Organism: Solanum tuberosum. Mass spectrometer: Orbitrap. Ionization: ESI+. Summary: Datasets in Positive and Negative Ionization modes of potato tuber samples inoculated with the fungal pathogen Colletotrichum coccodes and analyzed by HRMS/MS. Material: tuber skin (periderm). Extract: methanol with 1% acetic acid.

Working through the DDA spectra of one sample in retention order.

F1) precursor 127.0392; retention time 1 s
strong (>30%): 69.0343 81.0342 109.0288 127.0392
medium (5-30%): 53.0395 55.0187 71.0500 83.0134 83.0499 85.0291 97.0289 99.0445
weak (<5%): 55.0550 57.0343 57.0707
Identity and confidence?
Ion formula C6H7O3+; adduct and structure open. Confidence 1.00.
Peak formulas, by exact mass: 127.0392 = C6H7O3+ precursor; 109.0288 = C6H5O2+ (H2O lost); 99.0445 = C5H7O2+ (CO lost); 97.0289 = C5H5O2+ (CH2O lost); 85.0291 = C4H5O2+ (C2H2O lost); 83.0499 = C5H7O+ (CO2 lost); 83.0134 = C4H3O2+ (C2H4O lost); 81.0342 = C5H5O+ (CH2O2 lost); 71.0500 = C4H7O+ (C2O2 lost); 69.0343 = C4H5O+ (C2H2O2 lost); 55.0550 = C4H7+ (C2O3 lost); 55.0187 = C3H3O+ (C3H4O2 lost); 53.0395 = C4H5+ (C2H2O3 lost)

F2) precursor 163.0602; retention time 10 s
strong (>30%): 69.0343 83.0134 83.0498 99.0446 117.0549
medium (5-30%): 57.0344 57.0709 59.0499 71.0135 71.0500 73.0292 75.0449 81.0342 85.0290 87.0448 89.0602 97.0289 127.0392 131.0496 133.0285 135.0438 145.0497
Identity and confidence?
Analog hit: Mannitol | OCC(O)C(O)C(O)C(O)CO | [M+H-H2O]+ | delta -2.0157 | -H2. That gives C6H11O5+. Treat the relationship as a lead only.
Peak formulas, by exact mass: 145.0497 = C6H9O4+ (H2O lost); 127.0392 = C6H7O3+ (2 H2O lost); 117.0549 = C5H9O3+ (CH2O2 lost); 99.0446 = C5H7O2+ (CH2O2 + H2O lost); 97.0289 = C5H5O2+ (CH6O3 lost); 87.0448 = C4H7O2+ (C2H4O3 lost); 85.0290 = C4H5O2+ (C2H6O3 lost); 83.0498 = C5H7O+ (CH4O4 lost); 83.0134 = C4H3O2+ (C2H8O3 lost); 81.0342 = C5H5O+ (CH6O4 lost); 75.0449 = C3H7O2+ (C3H4O3 lost); 73.0292 = C3H5O2+ (C3H6O3 lost); 71.0500 = C4H7O+ (C2H4O4 lost); 71.0135 = C3H3O2+ (C3H8O3 lost); 69.0343 = C4H5O+ (C2H6O4 lost); 59.0499 = C3H7O+; 57.0344 = C3H5O+

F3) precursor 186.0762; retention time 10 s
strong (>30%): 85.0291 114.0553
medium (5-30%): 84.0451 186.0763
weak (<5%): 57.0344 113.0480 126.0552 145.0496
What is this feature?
Ion formula C8H12NO4+; adduct and structure open. Confidence 0.99.
Peak formulas, by exact mass: 186.0763 = C8H12NO4+ precursor; 145.0496 = C6H9O4+ (C2H3N lost); 126.0552 = C6H8NO2+ (C2H4O2 lost); 114.0553 = C5H8NO2+ (C3H4O2 lost); 85.0291 = C4H5O2+; 84.0451 = C4H6NO+; 57.0344 = C3H5O+

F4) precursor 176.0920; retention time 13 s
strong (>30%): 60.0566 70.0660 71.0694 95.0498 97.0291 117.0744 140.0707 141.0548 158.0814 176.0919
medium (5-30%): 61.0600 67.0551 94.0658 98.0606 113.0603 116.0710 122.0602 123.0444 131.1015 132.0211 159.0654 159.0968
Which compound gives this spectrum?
Ion formula C7H14NO4+; adduct and structure open. Confidence 0.99.
Peak formulas, by exact mass: 176.0919 = C7H14NO4+ precursor; 159.0654 = C7H11O4+ (NH3 lost); 158.0814 = C7H12NO3+ (H2O lost); 141.0548 = C7H9O3+ (H2O + NH3 lost); 140.0707 = C7H10NO2+ (2 H2O lost); 123.0444 = C7H7O2+ (2 H2O + NH3 lost); 122.0602 = C7H8NO+ (3 H2O lost); 116.0710 = C5H10NO2+ (C2H4O2 lost); 113.0603 = C6H9O2+ (CH5NO2 lost); 98.0606 = C5H8NO+ (C2H6O3 lost); 97.0291 = C5H5O2+ (C2H9NO2 lost); 95.0498 = C6H7O+ (CH7NO3 lost); 94.0658 = C6H8N+ (CH6O4 lost); 70.0660 = C4H8N+; 67.0551 = C5H7+

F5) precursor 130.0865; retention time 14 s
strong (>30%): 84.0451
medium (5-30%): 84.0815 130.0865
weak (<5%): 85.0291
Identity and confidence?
Ion formula C6H12NO2+; adduct and structure open. Class: Carboxylic acids and derivatives. Confidence 1.00.
Peak formulas, by exact mass: 130.0865 = C6H12NO2+ precursor; 84.0815 = C5H10N+ (CH2O2 lost); 84.0451 = C4H6NO+ (C2H6O lost)

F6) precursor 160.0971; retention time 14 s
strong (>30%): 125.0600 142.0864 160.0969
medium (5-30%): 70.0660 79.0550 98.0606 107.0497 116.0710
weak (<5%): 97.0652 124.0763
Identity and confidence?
Ion formula C7H14NO3+; adduct and structure open. Confidence 0.99.
Peak formulas, by exact mass: 160.0969 = C7H14NO3+ precursor; 142.0864 = C7H12NO2+ (H2O lost); 125.0600 = C7H9O2+ (H2O + NH3 lost); 124.0763 = C7H10NO+ (2 H2O lost); 116.0710 = C5H10NO2+ (C2H4O lost); 107.0497 = C7H7O+ (2 H2O + NH3 lost); 98.0606 = C5H8NO+ (C2H6O2 lost); 79.0550 = C6H7+ (CH7NO3 lost); 70.0660 = C4H8N+ (C3H6O3 lost)

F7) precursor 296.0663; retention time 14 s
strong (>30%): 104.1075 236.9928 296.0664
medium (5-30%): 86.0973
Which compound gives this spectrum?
C8H20NO6P, seen as [M+K]+; assigned to Glycero-3-phosphocholine, C[N+](C)(C)CCOP(=O)([O-])OCC(O)CO. Class: Glycerophospholipids. Confidence 0.95.
Peak formulas, by exact mass: 296.0664 = C8H20KNO6P+ precursor; 236.9928 = C5H11KO6P+ (*CCOP(=O)([O-])OCC(O)CO); 104.1075 = C5H14NO+ choline; 86.0973 = C5H12N+
Candidates for C8H20NO6P [M+K]+, with the chance of each: Glycero-3-phosphocholine, C[N+](C)(C)CCOP(=O)([O-])OCC(O)CO: 0.95; none of these: 0.05

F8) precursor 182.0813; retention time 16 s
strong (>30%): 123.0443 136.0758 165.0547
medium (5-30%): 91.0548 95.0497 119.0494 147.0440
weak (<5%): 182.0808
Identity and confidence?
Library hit: Tyrosine; C9H11NO3; [M+H]+; NC(Cc1ccc(O)cc1)C(=O)O. (Carboxylic acids and derivatives).
Peak formulas, by exact mass: 182.0808 = C9H12NO3+ precursor; 165.0547 = C9H9O3+ (NH3 lost); 147.0440 = C9H7O2+ (H2O + NH3 lost); 136.0758 = C8H10NO+ (CH2O2 lost); 123.0443 = C7H7O2+ (C2H5NO lost); 119.0494 = C8H7O+ (CH5NO2 lost); 95.0497 = C6H7O+ (C3H5NO2 lost); 91.0548 = C7H7+ (C2H5NO3 lost)
